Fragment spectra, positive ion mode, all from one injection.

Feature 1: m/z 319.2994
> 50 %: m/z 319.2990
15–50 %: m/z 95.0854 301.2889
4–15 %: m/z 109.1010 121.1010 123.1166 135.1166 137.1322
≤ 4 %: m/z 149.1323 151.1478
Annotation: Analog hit: FA 18:2 | [M+H-H2O]+ | delta +56.0626 | +C4H8. (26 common, 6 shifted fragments) That gives C22H39O+. Suggests C4H8 more (longer chain). Treat the relationship as a lead only. RT 21.9 min.
Peak formulas, by exact mass: 319.2990: C22H39O+ precursor; 301.2889: C22H37+; 151.1478: C11H19+; 149.1323: C11H17+; 137.1322: C10H17+; 135.1166: C10H15+; 123.1166: C9H15+; 121.1010: C9H13+; 109.1010: C8H13+; 95.0854: C7H11+

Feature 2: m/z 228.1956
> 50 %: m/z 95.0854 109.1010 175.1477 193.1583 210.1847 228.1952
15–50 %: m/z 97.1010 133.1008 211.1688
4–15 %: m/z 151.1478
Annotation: Ion formula C13H26NO2+; adduct and structure open. Estimated probability 1.00. RT 22.0 min.
Peak formulas, by exact mass: 228.1952: C13H26NO2+ precursor; 211.1688: C13H23O2+; 210.1847: C13H24NO+; 193.1583: C13H21O+; 175.1477: C13H19+; 151.1478: C11H19+; 133.1008: C10H13+; 109.1010: C8H13+; 97.1010: C7H13+; 95.0854: C7H11+

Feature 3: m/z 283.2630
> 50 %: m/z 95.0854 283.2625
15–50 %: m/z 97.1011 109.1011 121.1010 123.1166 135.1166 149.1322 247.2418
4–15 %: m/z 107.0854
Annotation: Ion C18H35O2+, likely [M+H]+ of C18H34O2; structure open. Estimated probability 0.93. RT 22.3 min.
Peak formulas, by exact mass: 283.2625: C18H35O2+ precursor; 247.2418: C18H31+; 149.1322: C11H17+; 135.1166: C10H15+; 123.1166: C9H15+; 121.1010: C9H13+; 109.1011: C8H13+; 107.0854: C8H11+; 97.1011: C7H13+; 95.0854: C7H11+

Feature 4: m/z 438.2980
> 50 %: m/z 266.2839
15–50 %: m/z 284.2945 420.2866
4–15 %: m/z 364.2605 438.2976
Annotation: [M+H]+ of LPE O-16:1, C21H44NO6P; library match, given at the level the spectrum supports. Double-bond position and branching are not determined. RT 22.4 min.
Peak formulas, by exact mass: 438.2976: C21H45NO6P+ precursor; 420.2866: C21H43NO5P+; 364.2605: C18H39NO4P+; 284.2945: C18H38NO+; 266.2839: C18H36N+

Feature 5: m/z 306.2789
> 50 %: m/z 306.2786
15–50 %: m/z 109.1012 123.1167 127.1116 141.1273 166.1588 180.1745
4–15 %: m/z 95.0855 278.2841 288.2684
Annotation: Ion formula C20H36NO+; adduct and structure open. Estimated probability 0.98. RT 22.4 min.
Peak formulas, by exact mass: 306.2786: C20H36NO+ precursor; 288.2684: C20H34N+; 278.2841: C19H36N+; 180.1745: C12H22N+; 166.1588: C11H20N+; 141.1273: C9H17O+; 127.1116: C8H15O+; 123.1167: C9H15+; 109.1012: C8H13+; 95.0855: C7H11+

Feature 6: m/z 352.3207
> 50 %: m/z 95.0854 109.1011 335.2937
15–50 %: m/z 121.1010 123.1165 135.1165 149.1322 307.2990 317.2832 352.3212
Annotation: Ion formula C22H42NO2+; adduct and structure open. Estimated probability 0.99. RT 22.9 min.
Peak formulas, by exact mass: 352.3212: C22H42NO2+ precursor; 335.2937: C22H39O2+; 317.2832: C22H37O+; 307.2990: C21H39O+; 149.1322: C11H17+; 135.1165: C10H15+; 123.1165: C9H15+; 121.1010: C9H13+; 109.1011: C8H13+; 95.0854: C7H11+

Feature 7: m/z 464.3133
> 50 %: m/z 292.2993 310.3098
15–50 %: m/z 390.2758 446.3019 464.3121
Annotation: [M+H]+ of LPE O-18:2, C23H46NO6P. Estimated probability 0.94. RT 23.2 min.
Peak formulas, by exact mass: 464.3121: C23H47NO6P+ precursor; 446.3019: C23H45NO5P+; 390.2758: C20H41NO4P+; 310.3098: C20H40NO+; 292.2993: C20H38N+

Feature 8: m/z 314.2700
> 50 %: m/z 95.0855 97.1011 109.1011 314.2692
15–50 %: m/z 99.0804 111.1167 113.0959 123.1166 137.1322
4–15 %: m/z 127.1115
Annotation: Ion formula C18H36NO3+; adduct and structure open. Estimated probability 1.00. RT 23.7 min.
Peak formulas, by exact mass: 314.2692: C18H36NO3+ precursor; 137.1322: C10H17+; 127.1115: C8H15O+; 123.1166: C9H15+; 113.0959: C7H13O+; 111.1167: C8H15+; 109.1011: C8H13+; 99.0804: C6H11O+; 97.1011: C7H13+; 95.0855: C7H11+

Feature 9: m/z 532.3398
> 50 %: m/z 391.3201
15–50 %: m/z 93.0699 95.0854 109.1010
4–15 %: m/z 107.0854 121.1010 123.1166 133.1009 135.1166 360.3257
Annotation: Fragments are those of a lysophosphatidylethanolamine. Mass fits LPE 22:3, C27H50NO7P, as [M+H]+. RT 24.1 min.
Peak formulas, by exact mass: 391.3201: C25H43O3+; 360.3257: C24H42NO+; 135.1166: C10H15+; 133.1009: C10H13+; 123.1166: C9H15+; 121.1010: C9H13+; 109.1010: C8H13+; 107.0854: C8H11+; 95.0854: C7H11+; 93.0699: C7H9+

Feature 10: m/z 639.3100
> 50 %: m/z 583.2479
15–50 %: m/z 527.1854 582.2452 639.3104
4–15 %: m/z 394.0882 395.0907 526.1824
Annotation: C34H40FN10S+ fits the precursor and fragments; [M+H]+ of C34H39FN10S. Structure not assigned. RT 24.2 min.
Peak formulas, by exact mass: 639.3104: C34H40FN10S+ precursor; 583.2479: C30H32FN10S+; 582.2452: C30H31FN10S+•; 527.1854: C26H24FN10S+; 526.1824: C26H23FN10S+•; 394.0882: C21H12N7S+

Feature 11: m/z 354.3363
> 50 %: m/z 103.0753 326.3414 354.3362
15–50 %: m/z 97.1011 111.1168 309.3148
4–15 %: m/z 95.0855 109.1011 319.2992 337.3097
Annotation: Ion C22H44NO2+, likely [M+H]+ of C22H43NO2; structure open. Estimated probability 0.74. RT 24.6 min.
Peak formulas, by exact mass: 354.3362: C22H44NO2+ precursor; 337.3097: C22H41O2+; 326.3414: C21H44NO+; 319.2992: C22H39O+; 309.3148: C21H41O+; 111.1168: C8H15+; 109.1011: C8H13+; 103.0753: C5H11O2+; 97.1011: C7H13+; 95.0855: C7H11+

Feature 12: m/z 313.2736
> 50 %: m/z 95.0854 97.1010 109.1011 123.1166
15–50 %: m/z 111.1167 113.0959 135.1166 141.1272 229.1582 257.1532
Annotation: Ion C19H37O3+, likely [M+H]+ of C19H36O3; structure open. Estimated probability 0.93. RT 24.7 min.
Peak formulas, by exact mass: 141.1272: C9H17O+; 135.1166: C10H15+; 123.1166: C9H15+; 113.0959: C7H13O+; 111.1167: C8H15+; 109.1011: C8H13+; 97.1010: C7H13+; 95.0854: C7H11+

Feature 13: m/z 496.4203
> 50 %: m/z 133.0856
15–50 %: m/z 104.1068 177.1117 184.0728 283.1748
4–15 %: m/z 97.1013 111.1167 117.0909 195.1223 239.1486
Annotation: Ion formula C26H58NO7+; adduct and structure open. Estimated probability 0.96. RT 24.7 min.
Peak formulas, by exact mass: 283.1748: C12H27O7+; 239.1486: C10H23O6+; 195.1223: C8H19O5+; 117.0909: C6H13O2+; 111.1167: C8H15+; 97.1013: C7H13+

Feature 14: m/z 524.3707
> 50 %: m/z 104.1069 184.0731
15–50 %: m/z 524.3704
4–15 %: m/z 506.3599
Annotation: Level 3: LPC 18:0 | C26H54NO7P | [M+H]+. The spectrum gives chain length, not branching or attachment site. RT 24.7 min.
Peak formulas, by exact mass: 524.3704: C26H55NO7P+ precursor; 506.3599: C26H53NO6P+; 184.0731: C5H15NO4P+; 104.1069: C5H14NO+

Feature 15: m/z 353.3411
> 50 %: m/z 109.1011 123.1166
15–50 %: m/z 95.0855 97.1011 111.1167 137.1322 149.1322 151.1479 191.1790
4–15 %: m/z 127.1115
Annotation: Ion C23H45O2+, likely [M+H]+ of C23H44O2; structure open. Estimated probability 0.93. RT 24.8 min.
Peak formulas, by exact mass: 191.1790: C14H23+; 151.1479: C11H19+; 149.1322: C11H17+; 137.1322: C10H17+; 127.1115: C8H15O+; 123.1166: C9H15+; 111.1167: C8H15+; 109.1011: C8H13+; 97.1011: C7H13+; 95.0855: C7H11+

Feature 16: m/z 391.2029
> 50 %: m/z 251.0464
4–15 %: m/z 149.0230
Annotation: Ion formula C22H32O4P+; adduct and structure open. Estimated probability 0.99. RT 24.8 min.
Peak formulas, by exact mass: 251.0464: C12H12O4P+

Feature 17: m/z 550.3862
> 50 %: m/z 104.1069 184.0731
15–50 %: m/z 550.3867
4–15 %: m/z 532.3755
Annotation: LPC 20:1, C28H56NO7P, [M+H]+; lysophosphatidylcholine by its class-specific fragments. RT 25.3 min.
Peak formulas, by exact mass: 550.3867: C28H57NO7P+ precursor; 532.3755: C28H55NO6P+; 184.0731: C5H15NO4P+; 104.1069: C5H14NO+

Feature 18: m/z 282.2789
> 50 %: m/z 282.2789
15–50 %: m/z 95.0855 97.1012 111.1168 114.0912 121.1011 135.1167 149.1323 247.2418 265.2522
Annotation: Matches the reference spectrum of FA 18:1 amide: C18H35NO, ion [M+H]+. RT 25.3 min.
Peak formulas, by exact mass: 282.2789: C18H36NO+ precursor; 265.2522: C18H33O+; 247.2418: C18H31+; 149.1323: C11H17+; 135.1167: C10H15+; 121.1011: C9H13+; 114.0912: C6H12NO+; 111.1168: C8H15+; 97.1012: C7H13+; 95.0855: C7H11+

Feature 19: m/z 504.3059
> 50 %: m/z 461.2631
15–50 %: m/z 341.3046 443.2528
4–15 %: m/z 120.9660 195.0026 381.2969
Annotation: [M+Na]+ of LPE 18:0, C23H48NO7P; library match, given at the level the spectrum supports. RT 25.4 min.
Peak formulas, by exact mass: 461.2631: C21H43NaO7P+; 443.2528: C21H41NaO6P+; 381.2969: C21H42NaO4+; 341.3046: C21H41O3+; 195.0026: C3H9NaO6P+

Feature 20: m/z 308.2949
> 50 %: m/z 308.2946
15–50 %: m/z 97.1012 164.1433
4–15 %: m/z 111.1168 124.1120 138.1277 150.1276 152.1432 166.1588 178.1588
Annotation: Ion C20H38NO+, likely [M+H]+ of C20H37NO; structure open. Estimated probability 0.86. RT 25.8 min.
Peak formulas, by exact mass: 308.2946: C20H38NO+ precursor; 178.1588: C12H20N+; 166.1588: C11H20N+; 164.1433: C11H18N+; 152.1432: C10H18N+; 150.1276: C10H16N+; 138.1277: C9H16N+; 124.1120: C8H14N+; 111.1168: C8H15+; 97.1012: C7H13+

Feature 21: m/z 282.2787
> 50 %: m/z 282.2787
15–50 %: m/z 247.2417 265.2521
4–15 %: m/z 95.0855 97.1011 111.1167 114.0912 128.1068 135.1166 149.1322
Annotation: [M+H]+ of FA 18:1 amide, C18H35NO; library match, given at the level the spectrum supports. Double-bond position and branching are not determined. RT 26.3 min.
Peak formulas, by exact mass: 282.2787: C18H36NO+ precursor; 265.2521: C18H33O+; 247.2417: C18H31+; 149.1322: C11H17+; 135.1166: C10H15+; 128.1068: C7H14NO+; 114.0912: C6H12NO+; 111.1167: C8H15+; 97.1011: C7H13+; 95.0855: C7H11+

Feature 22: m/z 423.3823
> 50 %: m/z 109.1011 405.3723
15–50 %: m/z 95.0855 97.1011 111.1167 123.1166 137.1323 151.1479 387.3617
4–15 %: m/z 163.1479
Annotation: Ion formula C27H51O3+; adduct and structure open. Estimated probability 0.93. RT 26.3 min.
Peak formulas, by exact mass: 405.3723: C27H49O2+; 387.3617: C27H47O+; 163.1479: C12H19+; 151.1479: C11H19+; 137.1323: C10H17+; 123.1166: C9H15+; 111.1167: C8H15+; 109.1011: C8H13+; 97.1011: C7H13+; 95.0855: C7H11+

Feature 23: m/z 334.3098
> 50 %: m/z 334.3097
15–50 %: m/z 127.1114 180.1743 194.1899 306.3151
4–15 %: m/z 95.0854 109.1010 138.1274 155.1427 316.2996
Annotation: Ion formula C22H40NO+; adduct and structure open. Estimated probability 0.99. RT 26.4 min.
Peak formulas, by exact mass: 334.3097: C22H40NO+ precursor; 316.2996: C22H38N+; 306.3151: C21H40N+; 194.1899: C13H24N+; 180.1743: C12H22N+; 155.1427: C10H19O+; 138.1274: C9H16N+; 127.1114: C8H15O+; 109.1010: C8H13+; 95.0854: C7H11+

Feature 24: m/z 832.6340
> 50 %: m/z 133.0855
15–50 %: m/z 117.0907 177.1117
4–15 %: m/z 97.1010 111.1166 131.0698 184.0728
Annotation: Ion C42H90NO14+, likely [M+NH4]+ of C42H86O14; structure open. Estimated probability 0.94. RT 26.5 min.
Possible structures for C42H86O14 [M+NH4]+ (probability): 55% CCCCCCCCCCCCCCCCOCCOCCOCCOCCOCCOCCOCCOCCOCCOCCOCCOCCOCCO; 45% something else
Peak formulas, by exact mass: 177.1117: C8H17O4+; 133.0855: C6H13O3+; 131.0698: C6H11O3+; 117.0907: C6H13O2+; 111.1166: C8H15+; 97.1010: C7H13+

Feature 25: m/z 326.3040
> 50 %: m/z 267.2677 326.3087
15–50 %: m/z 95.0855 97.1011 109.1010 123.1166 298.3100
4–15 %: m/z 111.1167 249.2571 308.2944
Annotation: No confident match or formula. RT 26.8 min.

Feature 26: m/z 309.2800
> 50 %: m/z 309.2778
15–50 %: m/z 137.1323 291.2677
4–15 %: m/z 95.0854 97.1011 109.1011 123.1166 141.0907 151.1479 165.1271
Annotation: Ion formula C20H37O2+; adduct and structure open. Estimated probability 1.00. RT 26.9 min.
Peak formulas, by exact mass: 309.2778: C20H37O2+ precursor; 291.2677: C20H35O+; 165.1271: C11H17O+; 151.1479: C11H19+; 141.0907: C8H13O2+; 137.1323: C10H17+; 123.1166: C9H15+; 109.1011: C8H13+; 97.1011: C7H13+; 95.0854: C7H11+

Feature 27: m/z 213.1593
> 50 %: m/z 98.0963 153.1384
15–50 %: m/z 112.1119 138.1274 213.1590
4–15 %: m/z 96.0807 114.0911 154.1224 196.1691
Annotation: Ion C11H21N2O2+, likely [M+H]+ of C11H20N2O2; structure open. Estimated probability 0.90. RT 26.9 min.
Peak formulas, by exact mass: 213.1590: C11H21N2O2+ precursor; 154.1224: C9H16NO+; 153.1384: C9H17N2+; 138.1274: C9H16N+; 114.0911: C6H12NO+; 112.1119: C7H14N+; 98.0963: C6H12N+; 96.0807: C6H10N+

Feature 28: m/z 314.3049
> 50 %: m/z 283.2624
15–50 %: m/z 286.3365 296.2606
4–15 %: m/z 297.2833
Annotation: Ion formula C19H40NO2+; adduct and structure open. Estimated probability 0.98. RT 27.2 min.
Peak formulas, by exact mass: 283.2624: C18H35O2+

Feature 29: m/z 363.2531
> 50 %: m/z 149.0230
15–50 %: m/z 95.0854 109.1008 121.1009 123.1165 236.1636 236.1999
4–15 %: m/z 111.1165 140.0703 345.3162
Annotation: Ion C22H35O4+, likely [M+H]+ of C22H34O4; structure open. Estimated probability 0.92. RT 27.4 min.
Peak formulas, by exact mass: 149.0230: C8H5O3+; 123.1165: C9H15+; 121.1009: C9H13+; 111.1165: C8H15+; 109.1008: C8H13+; 95.0854: C7H11+

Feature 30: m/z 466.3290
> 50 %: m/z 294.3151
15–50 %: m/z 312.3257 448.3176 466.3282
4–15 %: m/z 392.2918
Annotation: Ion C23H49NO6P+, likely [M+H]+ of C23H48NO6P; structure open. Estimated probability 0.98. RT 27.5 min.
Peak formulas, by exact mass: 466.3282: C23H49NO6P+ precursor; 448.3176: C23H47NO5P+; 392.2918: C20H43NO4P+; 312.3257: C20H42NO+; 294.3151: C20H40N+

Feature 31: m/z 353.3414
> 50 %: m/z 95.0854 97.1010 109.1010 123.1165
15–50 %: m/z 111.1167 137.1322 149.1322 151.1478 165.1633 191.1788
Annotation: Ion C23H45O2+, likely [M+H]+ of C23H44O2; structure open. Estimated probability 0.92. RT 27.5 min.
Peak formulas, by exact mass: 191.1788: C14H23+; 165.1633: C12H21+; 151.1478: C11H19+; 149.1322: C11H17+; 137.1322: C10H17+; 123.1165: C9H15+; 111.1167: C8H15+; 109.1010: C8H13+; 97.1010: C7H13+; 95.0854: C7H11+

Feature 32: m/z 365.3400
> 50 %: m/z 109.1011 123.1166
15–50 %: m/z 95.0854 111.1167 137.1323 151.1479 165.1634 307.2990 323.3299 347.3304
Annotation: Ion C24H45O2+, likely [M+H]+ of C24H44O2; structure open. Estimated probability 0.81. RT 27.6 min.
Peak formulas, by exact mass: 347.3304: C24H43O+; 323.3299: C22H43O+; 307.2990: C21H39O+; 165.1634: C12H21+; 151.1479: C11H19+; 137.1323: C10H17+; 123.1166: C9H15+; 111.1167: C8H15+; 109.1011: C8H13+; 95.0854: C7H11+

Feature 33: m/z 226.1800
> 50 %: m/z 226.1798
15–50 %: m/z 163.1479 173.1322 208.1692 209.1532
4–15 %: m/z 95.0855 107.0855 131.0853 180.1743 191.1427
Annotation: Ion formula C13H24NO2+; adduct and structure open. Estimated probability 1.00. RT 27.8 min.
Peak formulas, by exact mass: 226.1798: C13H24NO2+ precursor; 209.1532: C13H21O2+; 208.1692: C13H22NO+; 191.1427: C13H19O+; 180.1743: C12H22N+; 173.1322: C13H17+; 163.1479: C12H19+; 131.0853: C10H11+; 107.0855: C8H11+; 95.0855: C7H11+

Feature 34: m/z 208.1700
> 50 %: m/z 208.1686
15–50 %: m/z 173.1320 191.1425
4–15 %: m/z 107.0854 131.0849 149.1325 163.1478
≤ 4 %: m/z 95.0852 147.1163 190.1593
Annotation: Ion formula C13H22NO+; adduct and structure open. Estimated probability 0.99. RT 28.1 min.
Peak formulas, by exact mass: 208.1686: C13H22NO+ precursor; 191.1425: C13H19O+; 190.1593: C13H20N+; 173.1320: C13H17+; 163.1478: C12H19+; 149.1325: C11H17+; 147.1163: C11H15+; 131.0849: C10H11+; 107.0854: C8H11+; 95.0852: C7H11+

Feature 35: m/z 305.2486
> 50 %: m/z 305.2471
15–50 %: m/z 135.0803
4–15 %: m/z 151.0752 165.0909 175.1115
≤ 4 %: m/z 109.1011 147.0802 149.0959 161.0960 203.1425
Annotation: Ion C20H33O2+, likely [M+H]+ of C20H32O2; structure open. Estimated probability 0.97. RT 28.2 min.
Peak formulas, by exact mass: 305.2471: C20H33O2+ precursor; 203.1425: C14H19O+; 175.1115: C12H15O+; 165.0909: C10H13O2+; 161.0960: C11H13O+; 151.0752: C9H11O2+; 149.0959: C10H13O+; 147.0802: C10H11O+; 135.0803: C9H11O+; 109.1011: C8H13+

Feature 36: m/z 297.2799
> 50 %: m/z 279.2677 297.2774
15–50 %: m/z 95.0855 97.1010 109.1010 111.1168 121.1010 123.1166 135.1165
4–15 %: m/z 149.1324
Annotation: Ion C19H37O2+, likely [M+H]+ of C19H36O2; structure open. Estimated probability 0.87. RT 28.2 min.
Peak formulas, by exact mass: 297.2774: C19H37O2+ precursor; 279.2677: C19H35O+; 149.1324: C11H17+; 135.1165: C10H15+; 123.1166: C9H15+; 121.1010: C9H13+; 111.1168: C8H15+; 109.1010: C8H13+; 97.1010: C7H13+; 95.0855: C7H11+

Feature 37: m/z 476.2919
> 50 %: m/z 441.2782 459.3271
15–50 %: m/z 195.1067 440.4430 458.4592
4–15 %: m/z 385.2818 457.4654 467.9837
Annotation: Not annotated. RT 28.4 min.

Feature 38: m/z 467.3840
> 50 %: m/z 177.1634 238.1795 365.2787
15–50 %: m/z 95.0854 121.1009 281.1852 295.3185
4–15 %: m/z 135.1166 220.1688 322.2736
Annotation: Ion C27H51N2O4+, likely [M+H]+ of C27H50N2O4; structure open. Estimated probability 0.95. RT 28.6 min.
Possible structures for C27H50N2O4 [M+H]+ (probability): 13% CCCCCCOC(=O)NC1CCC(CC2CCC(NC(=O)OCCCCCC)CC2)CC1 (in silico); 9% CCCCCCOC(=O)NC1(CC2(NC(=O)OCCCCCC)CCCCC2)CCCCC1; 7% CCCCC(C)OC(=O)NC1CCC(CC2CCC(NC(=O)OC(C)CCCC)CC2)CC1; 71% something else
Peak formulas, by exact mass: 365.2787: C21H37N2O3+; 322.2736: C20H36NO2+; 281.1852: C15H25N2O3+; 238.1795: C14H24NO2+; 220.1688: C14H22NO+; 177.1634: C13H21+; 135.1166: C10H15+; 121.1009: C9H13+; 95.0854: C7H11+

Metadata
Organism or sample type: Homo sapiens
Acquired on: LTQ Orbitrap Velos
Preparation in this study: MPLEx chloroform/methanol extraction; lipid (organic) phase analysed by LC-MS/MS on LTQ Orbitrap Velos, positive mode, HSS T3 column.
Material: primary human airway epithelial cells
Time: 0 h
Treatment: icMERS-CoV infection
Method: lipidomics, positive mode, LTQ Orbitrap Velos, HSS T3 column
Extract: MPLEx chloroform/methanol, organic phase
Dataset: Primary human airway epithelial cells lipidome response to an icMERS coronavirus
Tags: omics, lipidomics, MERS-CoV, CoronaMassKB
